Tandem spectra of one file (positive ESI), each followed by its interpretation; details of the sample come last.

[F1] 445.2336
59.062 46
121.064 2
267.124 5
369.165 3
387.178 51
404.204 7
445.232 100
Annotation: The ion is C24H33N2O6+. This ion alone may not settle the call. RT = 0.5 min.
Peak formulas, by exact mass: 445.232 = precursor; 387.178 = C22H27O6+ (loss of C2H6N2); 267.124 = C14H19O5+

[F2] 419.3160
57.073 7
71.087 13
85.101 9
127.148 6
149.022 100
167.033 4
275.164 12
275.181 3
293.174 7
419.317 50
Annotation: The ion is C26H43O4+. Likely class: Benzene and substituted derivatives. RT = 5.0 min.
Peak formulas, by exact mass: 419.317 = precursor; 293.174 = C17H25O4+; 275.164 = C17H23O3+; 149.022 = C8H5O3+; 127.148 = C9H19+; 85.101 = C6H13+

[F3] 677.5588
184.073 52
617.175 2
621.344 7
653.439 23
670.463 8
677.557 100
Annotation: sphingomyelin; SM 32:0;O2; C37H77N2O6P; [M+H]+. Sum composition; the individual chains are not resolved. RT = 5.5 min.
Peak formulas, by exact mass: 677.557 = precursor; 184.073 = C5H15NO4P+

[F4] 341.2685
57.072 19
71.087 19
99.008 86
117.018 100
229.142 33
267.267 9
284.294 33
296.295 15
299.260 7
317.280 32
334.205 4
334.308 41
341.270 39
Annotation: Ion C20H37O4+, likely [M+H]+ of C20H36O4; structure open. Likely class: Fatty Acyls. RT = 3.5 min.
Possible structures for C20H36O4 [M+H]+ (probability): Bis(2-ethylhexyl), CCCCC(CC)COC(=O)C=CC(=O)OCC(CC)CCCC: 24%; 2-Butenedioic acid (2Z)-, dioctyl ester, CCCCCCCCOC(=O)C=CC(=O)OCCCCCCCC: 20%; bis(2,4,4-trimethylpentyl) (E)-but-2-enedioate, CC(COC(=O)C=CC(=O)OCC(C)CC(C)(C)C)CC(C)(C)C: 7%; bis(6-methylheptyl) (Z)-but-2-enedioate, CC(C)CCCCCOC(=O)C=CC(=O)OCCCCCC(C)C: 6%; not listed: 43%
Peak formulas, by exact mass: 341.270 = precursor; 299.260 = C18H35O3+ (loss of C2H2O); 267.267 = C18H35O+ (loss of C2H2O3); 229.142 = C12H21O4+; 117.018 = C4H5O4+; 99.008 = C4H3O3+

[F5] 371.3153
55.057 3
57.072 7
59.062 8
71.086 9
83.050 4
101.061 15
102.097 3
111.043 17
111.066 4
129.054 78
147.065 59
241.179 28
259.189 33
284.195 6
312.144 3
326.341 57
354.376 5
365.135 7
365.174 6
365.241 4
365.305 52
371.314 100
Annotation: Ion C22H43O4+, likely [M+H]+ of C22H42O4; structure open. Likely class: Fatty Acyls. RT = 4.2 min.
Possible structures for C22H42O4 [M+H]+ (probability): Di(2-ethylhexyl) adipate, CCCCC(CC)COC(=O)CCCCC(=O)OCC(CC)CCCC: 30%; Dioctyl adipate, CCCCCCCCOC(=O)CCCCC(=O)OCCCCCCCC: 11%; not listed: 59%
Peak formulas, by exact mass: 371.314 = precursor; 259.189 = C14H27O4+; 241.179 = C14H25O3+; 147.065 = C6H11O4+; 129.054 = C6H9O3+; 111.043 = C6H7O2+; 101.061 = C5H9O2+; 83.050 = C5H7O+; 71.086 = C5H11+

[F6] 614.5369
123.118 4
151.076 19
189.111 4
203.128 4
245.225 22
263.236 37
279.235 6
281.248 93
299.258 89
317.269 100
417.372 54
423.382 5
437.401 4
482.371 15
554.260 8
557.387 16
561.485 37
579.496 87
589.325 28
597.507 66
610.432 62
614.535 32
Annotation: The ion is C36H72NO6+. RT = 3.0 min.
Peak formulas, by exact mass: 614.535 = precursor; 597.507 = C36H69O6+ (loss of NH3); 579.496 = C36H67O5+ (loss of H2O + NH3); 561.485 = C36H65O4+ (loss of 2 H2O + NH3); 423.382 = C27H51O3+; 317.269 = C18H37O4+; 299.258 = C18H35O3+; 281.248 = C18H33O2+; 263.236 = C18H31O+; 245.225 = C18H29+; 203.128 = C10H19O4+; 151.076 = C9H11O2+

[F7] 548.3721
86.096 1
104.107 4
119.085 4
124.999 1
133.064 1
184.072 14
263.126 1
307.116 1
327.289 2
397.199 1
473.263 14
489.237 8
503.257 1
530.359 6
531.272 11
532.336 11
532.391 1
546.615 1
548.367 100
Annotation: Lipid: LPC 20:2 (C28H54NO7P, [M+H]+). Double-bond position and branching are not determined. RT = 2.0 min.
Peak formulas, by exact mass: 548.367 = precursor; 530.359 = C28H53NO6P+ (loss of H2O); 327.289 = C20H39O3+; 263.126 = C15H19O4+; 184.072 = C5H15NO4P+; 133.064 = C9H9O+; 124.999 = C2H6O4P+; 119.085 = C9H11+; 104.107 = C5H14NO+; 86.096 = C5H12N+

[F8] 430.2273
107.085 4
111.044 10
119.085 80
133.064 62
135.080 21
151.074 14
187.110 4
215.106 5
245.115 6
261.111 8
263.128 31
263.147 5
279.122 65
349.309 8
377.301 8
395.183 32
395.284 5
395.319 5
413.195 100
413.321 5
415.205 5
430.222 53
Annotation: Unknown. RT = 0.7 min

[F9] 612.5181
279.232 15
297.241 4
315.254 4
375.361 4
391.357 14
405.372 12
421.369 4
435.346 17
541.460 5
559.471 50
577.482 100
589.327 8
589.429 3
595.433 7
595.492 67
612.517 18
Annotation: Ion C36H70NO6+, likely [M+NH4]+ of C36H66O6; structure open. RT = 2.3 min.
Peak formulas, by exact mass: 612.517 = precursor; 595.492 = C36H67O6+ (loss of NH3); 577.482 = C36H65O5+ (loss of H2O + NH3); 559.471 = C36H63O4+ (loss of 2 H2O + NH3); 541.460 = C36H61O3+ (loss of H9NO3); 405.372 = C27H49O2+; 391.357 = C26H47O2+; 279.232 = C18H31O2+

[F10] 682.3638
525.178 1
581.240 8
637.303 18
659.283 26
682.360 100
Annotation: Unassigned. RT = 2.6 min

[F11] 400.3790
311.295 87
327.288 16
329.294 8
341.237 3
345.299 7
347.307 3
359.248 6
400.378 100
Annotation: The ion is C24H50NO3+. RT = 3.2 min.
Possible structures for C24H50NO3 [M]+ (probability): 2-hydroxyethyl-dimethyl-(2-octadecanoyloxyethyl)azanium, CCCCCCCCCCCCCCCCCC(=O)OCC[N+](C)(C)CCO: 11%; CCCCCCCCCCCCCCCCC(=O)OCCC[N+](C)(C)CCO (in silico): 5%; not listed: 84%
Peak formulas, by exact mass: 400.378 = precursor; 327.288 = C20H39O3+ (loss of C4H11N); 311.295 = C20H39O2+ (loss of C4H11NO)

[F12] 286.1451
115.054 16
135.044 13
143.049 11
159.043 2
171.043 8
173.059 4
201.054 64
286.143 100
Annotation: [M+H]+ of Piperine (C17H19NO3); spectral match. O=C(C=CC=Cc1ccc2c(c1)OCO2)N1CCCCC1. Belongs to Alkaloids and derivatives. RT = 0.6 min.
Peak formulas, by exact mass: 286.143 = precursor; 201.054 = C12H9O3+ from *C(=O)C=CC=Cc1ccc2c(c1)OCO2; 171.043 = C11H7O2+; 159.043 = C10H7O2+; 143.049 = C10H7O+; 135.044 = C8H7O2+; 115.054 = C9H7+

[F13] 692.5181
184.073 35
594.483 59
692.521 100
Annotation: [M+H]+ of PC 29:0, C37H74NO8P (rule-based lipid annotation). RT = 5.7 min.
Peak formulas, by exact mass: 692.521 = precursor; 594.483 = C32H69NO6P+ (loss of C5H6O2); 184.073 = C5H15NO4P+

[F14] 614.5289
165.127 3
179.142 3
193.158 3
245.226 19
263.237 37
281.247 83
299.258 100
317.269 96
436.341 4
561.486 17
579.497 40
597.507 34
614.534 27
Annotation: The ion is C36H72NO6+. RT = 2.8 min.
Peak formulas, by exact mass: 614.534 = precursor; 597.507 = C36H69O6+ (loss of NH3); 579.497 = C36H67O5+ (loss of H2O + NH3); 561.486 = C36H65O4+ (loss of 2 H2O + NH3); 317.269 = C18H37O4+; 299.258 = C18H35O3+; 281.247 = C18H33O2+; 263.237 = C18H31O+; 245.226 = C18H29+

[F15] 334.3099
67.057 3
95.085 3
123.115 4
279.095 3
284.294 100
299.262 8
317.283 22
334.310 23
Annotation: The ion is C22H40NO+. RT = 3.5 min.
Peak formulas, by exact mass: 334.310 = precursor; 317.283 = C22H37O+ (loss of NH3); 284.294 = C18H38NO+ (loss of C4H2)

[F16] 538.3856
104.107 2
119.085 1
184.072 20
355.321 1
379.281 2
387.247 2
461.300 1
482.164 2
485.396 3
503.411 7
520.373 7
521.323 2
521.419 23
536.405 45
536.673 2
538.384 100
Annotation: Level 3: LPC 19:0 | C27H56NO7P | [M+H]+. RT = 3.0 min.
Peak formulas, by exact mass: 538.384 = precursor; 520.373 = C27H55NO6P+ (loss of H2O); 184.072 = C5H15NO4P+; 104.107 = C5H14NO+

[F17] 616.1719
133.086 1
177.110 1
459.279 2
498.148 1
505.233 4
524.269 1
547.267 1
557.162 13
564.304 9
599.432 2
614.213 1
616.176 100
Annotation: No annotation. RT = 1.0 min

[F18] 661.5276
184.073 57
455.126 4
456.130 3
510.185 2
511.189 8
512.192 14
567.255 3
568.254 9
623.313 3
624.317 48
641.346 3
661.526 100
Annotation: sphingomyelin; SM 31:1;O2; C36H73N2O6P; [M+H]+. RT = 4.8 min.
Peak formulas, by exact mass: 661.526 = precursor; 184.073 = C5H15NO4P+

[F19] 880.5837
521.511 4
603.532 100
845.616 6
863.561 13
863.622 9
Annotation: Ion C45H87NO13P+, likely [M+NH4]+ of C45H83O13P; structure open. RT = 5.9 min.
Peak formulas, by exact mass: 863.561 = C45H84O13P+ (loss of NH3); 603.532 = C39H71O4+

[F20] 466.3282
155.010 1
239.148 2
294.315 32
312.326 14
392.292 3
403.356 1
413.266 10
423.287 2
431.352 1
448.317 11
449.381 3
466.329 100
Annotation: Ion C23H49NO6P+, likely [M+H]+ of C23H48NO6P; structure open. RT = 2.9 min.
Peak formulas, by exact mass: 466.329 = precursor; 448.317 = C23H47NO5P+ (loss of H2O); 423.287 = C21H44O6P+ (loss of C2H5N); 392.292 = C20H43NO4P+ (loss of C3H6O2); 312.326 = C20H42NO+; 294.315 = C20H40N+

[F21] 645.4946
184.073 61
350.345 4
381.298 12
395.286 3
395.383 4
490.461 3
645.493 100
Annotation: Lipid: SM 30:2;O2 (C35H69N2O6P, [M+H]+). RT = 3.7 min.
Peak formulas, by exact mass: 645.493 = precursor; 490.461 = C32H60NO2+; 184.073 = C5H15NO4P+

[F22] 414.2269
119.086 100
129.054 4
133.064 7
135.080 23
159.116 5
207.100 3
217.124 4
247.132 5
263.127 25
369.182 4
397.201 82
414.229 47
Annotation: The ion is C24H32NO5+. RT = 0.9 min.
Peak formulas, by exact mass: 414.229 = precursor; 397.201 = C24H29O5+ (loss of NH3); 263.127 = C15H19O4+; 247.132 = C15H19O3+; 135.080 = C9H11O+; 133.064 = C9H9O+; 119.086 = C9H11+

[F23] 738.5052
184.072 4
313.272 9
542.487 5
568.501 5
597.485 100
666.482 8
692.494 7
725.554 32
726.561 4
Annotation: Fragments are those of a phosphatidylethanolamine. Mass fits PE 36:5, C41H72NO8P, as [M+H]+. Sum composition; the individual chains are not resolved. RT = 6.0 min.
Peak formulas, by exact mass: 666.482 = C38H69NO6P+ (loss of C3H4O2)

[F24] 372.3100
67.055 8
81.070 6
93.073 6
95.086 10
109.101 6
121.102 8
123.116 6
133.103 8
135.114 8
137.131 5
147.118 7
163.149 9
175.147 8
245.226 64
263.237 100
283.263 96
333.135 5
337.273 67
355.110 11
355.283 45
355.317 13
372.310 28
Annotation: The ion is C21H42NO4+. RT = 2.3 min.
Peak formulas, by exact mass: 372.310 = precursor; 355.283 = C21H39O4+ (loss of NH3); 337.273 = C21H37O3+ (loss of H2O + NH3); 283.263 = C18H35O2+ (loss of C3H7NO2); 263.237 = C18H31O+; 245.226 = C18H29+; 175.147 = C13H19+; 163.149 = C12H19+; 147.118 = C11H15+; 123.116 = C9H15+; 121.102 = C9H13+; 109.101 = C8H13+; 95.086 = C7H11+; 81.070 = C6H9+; 67.055 = C5H7+

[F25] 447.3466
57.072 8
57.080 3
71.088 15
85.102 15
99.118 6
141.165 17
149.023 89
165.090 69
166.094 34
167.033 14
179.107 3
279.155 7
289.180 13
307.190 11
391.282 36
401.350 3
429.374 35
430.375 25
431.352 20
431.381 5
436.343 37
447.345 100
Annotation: Ion C28H47O4+, likely [M+H]+ of C28H46O4; structure open. RT = 5.5 min.
Peak formulas, by exact mass: 447.345 = precursor; 391.282 = C24H39O4+ (loss of C4H8); 307.190 = C18H27O4+; 289.180 = C18H25O3+; 167.033 = C8H7O4+; 165.090 = C10H13O2+; 149.023 = C8H5O3+; 141.165 = C10H21+; 99.118 = C7H15+; 85.102 = C6H13+

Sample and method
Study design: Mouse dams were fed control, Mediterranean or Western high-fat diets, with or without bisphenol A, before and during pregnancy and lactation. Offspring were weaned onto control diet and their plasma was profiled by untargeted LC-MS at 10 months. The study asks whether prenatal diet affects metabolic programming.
Run type: pooled QC
Title: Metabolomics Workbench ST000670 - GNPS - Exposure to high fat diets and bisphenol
